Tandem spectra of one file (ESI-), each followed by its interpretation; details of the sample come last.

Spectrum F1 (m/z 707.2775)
59.0139[1.000] (C2H3O2-)
71.0139[0.334] (C3H3O2-)
73.0295[0.177] (C3H5O2-)
83.0138[0.050] (C4H3O2-)
85.0296[0.109] (C4H5O2-)
87.0089[0.036]
89.0245[0.188] (C3H5O3-)
96.9602[0.063]
101.0245[0.198] (C4H5O3-)
113.0246[0.217] (C5H5O3-)
119.0352[0.055] (C4H7O4-)
149.0457[0.031]
161.0454[0.082] (C6H9O5-)
179.0561[0.038]
267.0721[0.098] (C9H15O9-)
335.0608[0.033]
499.2566[0.076] (C25H39O10-)
517.2653[0.188] (C25H41O11-)
535.2739[0.055]
559.2762[0.090] (C27H43O12-)
577.2862[0.081] (C27H45O13-)
707.2854[0.059] (precursor)
Annotation: Tentative composition C31H47O18-. (p = 0.81). Energy setting: 27.5.

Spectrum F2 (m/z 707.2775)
59.0139[1.000] (C2H3O2-)
71.0139[0.334] (C3H3O2-)
73.0295[0.177] (C3H5O2-)
83.0138[0.050] (C4H3O2-)
85.0296[0.109] (C4H5O2-)
87.0089[0.036]
89.0245[0.188] (C3H5O3-)
96.9602[0.063]
101.0245[0.198] (C4H5O3-)
113.0246[0.217] (C5H5O3-)
119.0352[0.055] (C4H7O4-)
149.0457[0.031]
161.0454[0.082] (C6H9O5-)
179.0561[0.038]
267.0721[0.098] (C9H15O9-)
335.0608[0.033]
499.2566[0.076] (C25H39O10-)
517.2653[0.188] (C25H41O11-)
535.2739[0.055]
559.2762[0.090] (C27H43O12-)
577.2862[0.081] (C27H45O13-)
707.2854[0.059] (precursor)
Annotation: Tentative composition C31H47O18-. (p = 0.81). Energy setting: 27.5.

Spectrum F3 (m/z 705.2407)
59.0138[0.032]
71.0139[0.021]
96.9602[0.023]
113.0245[0.017]
121.0296[0.117] (C7H5O2-)
132.0217[0.012]
147.0452[0.032]
148.0532[0.115] (C9H8O2-•)
149.0245[0.610] (C8H5O3-)
150.0280[0.021]
163.0766[0.086] (C10H11O2-)
164.0480[0.476] (C9H8O3-•)
165.0511[0.023]
175.0038[0.045]
179.0715[0.045] (C10H11O3-)
190.0273[0.090]
205.0506[0.115] (C11H9O4-)
208.0381[0.019]
223.0612[1.000] (C11H11O5-)
224.0647[0.051]
439.1617[0.012]
499.1830[0.013]
Annotation: Likely formula C34H42O16 ([M-H]-, ion C34H41O16-). (p = 0.78). Energy setting: 27.5.

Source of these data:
Source given for the study: Amorpha fruticosa
MS platform: Q Exactive
Dataset: Reference metabolome of Amorpha fruticosa, several tissues, redundant spectra removed
